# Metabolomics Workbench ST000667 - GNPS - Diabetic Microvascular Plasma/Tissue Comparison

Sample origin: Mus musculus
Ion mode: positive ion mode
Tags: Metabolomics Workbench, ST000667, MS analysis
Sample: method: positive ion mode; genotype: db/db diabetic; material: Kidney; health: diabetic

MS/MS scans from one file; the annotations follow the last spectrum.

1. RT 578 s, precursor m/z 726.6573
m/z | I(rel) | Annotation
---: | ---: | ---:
197.0813 | 1 | 
211.2076 | 2 | 
313.2770 | 1 | 
314.2745 | 1 | 
452.4183 | 1 | 
453.3943 | 21 | C28H53O4+
467.4096 | 23 | C29H55O4+
481.4243 | 55 | C30H57O4+
495.4402 | 26 | C31H59O4+
509.4555 | 34 | C32H61O4+
523.4716 | 10 | C33H63O4+
537.4810 | 3 | 
543.5000 | 1 | 
551.5069 | 2 | 
565.5181 | 2 | 
666.6221 | 7 | 
691.6458 | 11 | 
709.5121 | 2 | 
709.6430 | 1 | 
726.6584 | 100 | C44H88NO6+ precursor
2. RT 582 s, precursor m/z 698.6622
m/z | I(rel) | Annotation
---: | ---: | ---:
285.2445 | 3 | 
313.2730 | 18 | C19H37O3+
425.3985 | 25 | C27H53O3+
453.4279 | 3 | 
663.6274 | 100 | C43H83O4+ loss of H2O + NH3
681.6548 | 2 | 
698.6693 | 23 | C43H88NO5+ precursor
3. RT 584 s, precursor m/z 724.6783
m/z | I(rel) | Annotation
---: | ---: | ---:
311.2537 | 3 | 
339.2902 | 21 | C21H39O3+
361.2738 | 3 | 
364.2639 | 3 | 
425.3960 | 29 | 
451.4061 | 2 | 
453.4257 | 9 | 
583.5173 | 3 | 
689.6426 | 100 | C45H85O4+ loss of H2O + NH3
707.6483 | 6 | 
724.6818 | 43 | C45H90NO5+ precursor
4. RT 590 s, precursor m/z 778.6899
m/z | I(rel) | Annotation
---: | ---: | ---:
221.0476 | 1 | 
237.0425 | 1 | 
283.2283 | 1 | 
285.2399 | 2 | 
299.2570 | 1 | 
311.2592 | 1 | 
473.3251 | 1 | 
479.4110 | 2 | C30H55O4+
481.4213 | 2 | 
491.3349 | 2 | 
493.4224 | 3 | C31H57O4+
505.4261 | 4 | C32H57O4+
507.4384 | 39 | C32H59O4+
519.4348 | 8 | 
521.4530 | 19 | 
533.4529 | 10 | 
535.4683 | 22 | 
547.4682 | 2 | 
549.4887 | 2 | C35H65O4+
561.4945 | 1 | 
563.4951 | 1 | 
743.6218 | 9 | 
761.6314 | 2 | 
778.6859 | 100 | C48H92NO6+ precursor
5. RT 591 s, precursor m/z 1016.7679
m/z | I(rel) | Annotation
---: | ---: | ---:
131.0857 | 8 | C10H11+
133.1010 | 6 | C10H13+
197.1356 | 5 | 
269.2275 | 12 | C20H29+
293.2122 | 10 | C18H29O3+
361.2689 | 7 | 
385.2730 | 14 | C25H37O3+
647.5006 | 97 | C43H67O4+
647.5286 | 13 | 
671.4764 | 23 | 
671.5067 | 100 | C45H67O4+
673.2397 | 7 | 
673.5455 | 4 | 
695.4948 | 76 | C46H65NO4+•
695.5140 | 24 | C43H69NO6+•
822.6559 | 27 | 
954.6382 | 5 | 
992.7714 | 35 | 
999.7389 | 14 | C67H99O6+ loss of NH3
6. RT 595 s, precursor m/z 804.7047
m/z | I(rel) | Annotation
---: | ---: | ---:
121.1019 | 1 | 
219.2102 | 1 | 
237.2236 | 1 | 
264.2679 | 8 | C18H34N+
297.2416 | 2 | 
311.2597 | 3 | C19H35O3+
502.4991 | 3 | C34H64NO+
505.4232 | 2 | C32H57O4+
507.4403 | 9 | C32H59O4+
509.4571 | 1 | 
516.5096 | 3 | 
519.4359 | 4 | 
521.4543 | 2 | C33H61O4+
522.5228 | 5 | C34H68NO2+
533.4550 | 37 | C34H61O4+
535.4702 | 2 | C34H63O4+
540.5282 | 1 | 
545.4694 | 1 | 
547.4711 | 17 | C35H63O4+
549.4890 | 2 | 
559.4812 | 3 | 
561.4868 | 7 | C36H65O4+
575.4932 | 3 | 
689.6464 | 1 | 
786.7644 | 42 | 
787.6729 | 2 | 
804.7021 | 100 | C50H94NO6+ precursor
7. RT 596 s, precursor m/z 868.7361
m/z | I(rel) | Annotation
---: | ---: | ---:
163.1495 | 1 | C12H19+
259.2057 | 1 | C18H27O+
261.2210 | 1 | C18H29O+
311.2676 | 1 | 
313.2698 | 1 | 
337.2755 | 1 | C21H37O3+
339.2823 | 1 | 
521.4514 | 1 | 
545.4499 | 1 | 
547.4697 | 5 | C35H63O4+
569.4531 | 3 | C37H61O4+
571.4687 | 11 | C37H63O4+
573.4872 | 12 | C37H65O4+
575.5024 | 13 | C37H67O4+
577.5164 | 1 | C37H69O4+
595.4683 | 10 | 
597.4883 | 6 | C39H65O4+
599.4979 | 2 | 
601.5137 | 2 | 
601.5475 | 1 | 
603.5267 | 1 | 
623.4984 | 3 | 
625.5228 | 1 | C41H69O4+
786.6509 | 1 | 
810.6063 | 1 | 
833.6990 | 1 | C55H93O5+ loss of H2O + NH3
851.7068 | 11 | 
868.7337 | 100 | C55H98NO6+ precursor
8. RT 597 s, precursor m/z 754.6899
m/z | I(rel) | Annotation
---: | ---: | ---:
467.4084 | 3 | 
481.4234 | 33 | C30H57O4+
495.4400 | 40 | C31H59O4+
509.4529 | 72 | 
523.4713 | 16 | C33H63O4+
537.4863 | 20 | C34H65O4+
551.5038 | 4 | C35H67O4+
719.6816 | 3 | 
754.6927 | 100 | C46H92NO6+ precursor
9. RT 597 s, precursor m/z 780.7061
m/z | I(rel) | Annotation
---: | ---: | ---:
285.2432 | 1 | 
299.2560 | 1 | 
313.2705 | 1 | 
481.4232 | 6 | C30H57O4+
493.4246 | 3 | C31H57O4+
495.4396 | 4 | C31H59O4+
507.4373 | 15 | 
509.4547 | 45 | C32H61O4+
521.4529 | 27 | 
523.4680 | 7 | 
535.4709 | 29 | C34H63O4+
537.4877 | 10 | C34H65O4+
549.4850 | 11 | C35H65O4+
563.4985 | 4 | 
577.5176 | 1 | 
745.6105 | 2 | 
780.7034 | 100 | C48H94NO6+ precursor
10. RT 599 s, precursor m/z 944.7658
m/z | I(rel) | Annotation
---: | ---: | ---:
263.2361 | 1 | 
293.2254 | 2 | 
311.2366 | 3 | C22H31O+
337.2741 | 2 | C21H37O3+
599.5009 | 50 | C39H67O4+
601.5151 | 1 | 
623.4972 | 1 | 
647.5006 | 24 | C43H67O4+
927.7406 | 12 | C61H99O6+ loss of NH3
941.7391 | 1 | 
944.7649 | 100 | C61H102NO6+ precursor
11. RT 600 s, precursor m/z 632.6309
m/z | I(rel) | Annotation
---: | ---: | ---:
197.0829 | 3 | 
252.2693 | 2 | C17H34N+
264.2683 | 38 | C18H34N+
282.2764 | 7 | 
368.3879 | 1 | 
392.3922 | 5 | C26H50NO+
602.6259 | 2 | C41H80NO+ loss of CH2O
614.5883 | 1 | 
614.6215 | 16 | C42H80NO+ loss of H2O
614.6702 | 2 | 
632.6337 | 100 | C42H82NO2+ precursor
12. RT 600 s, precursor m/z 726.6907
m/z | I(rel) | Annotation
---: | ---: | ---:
197.0854 | 3 | 
313.2729 | 23 | C19H37O3+
341.2984 | 4 | 
425.4047 | 5 | 
453.4286 | 32 | C29H57O3+
691.6575 | 100 | C45H87O4+ loss of H2O + NH3
709.6791 | 4 | 
726.6945 | 30 | C45H92NO5+ precursor

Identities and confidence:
1 (726.6573): [M+NH4]+ of TG 41:0, C44H84O6 (rule-based lipid annotation).
2 (698.6622): DG 16:0_24:0, C43H84O5, [M+NH4]+; diacylglycerol by its class-specific fragments.
3 (724.6783): Level 3: DG 18:1_24:0 | C45H86O5 | [M+NH4]+.
4 (778.6899): [M+NH4]+ of TG 45:2, C48H88O6 (rule-based lipid annotation).
5 (1016.7679): Ion formula C67H102NO6+; adduct and structure open. Class: Glycerolipids.
6 (804.7047): triacylglycerol; TG 47:3; C50H90O6; [M+NH4]+. Only the total of carbons and double bonds is known.
7 (868.7361): Ion formula C55H98NO6+; adduct and structure open. Class: Glycerolipids.
8 (754.6899): triacylglycerol; TG 43:0; C46H88O6; [M+NH4]+.
9 (780.7061): [M+NH4]+ of TG 45:1, C48H90O6 (rule-based lipid annotation). Only the total of carbons and double bonds is known.
10 (944.7658): Level 3: TG 58:10 | C61H98O6 | [M+NH4]+.
11 (632.6309): ceramide; Cer 18:1;O2/24:0; C42H83NO3; [M+H-H2O]+.
12 (726.6907): Likely formula C45H88O5 ([M+NH4]+, ion C45H92NO5+).
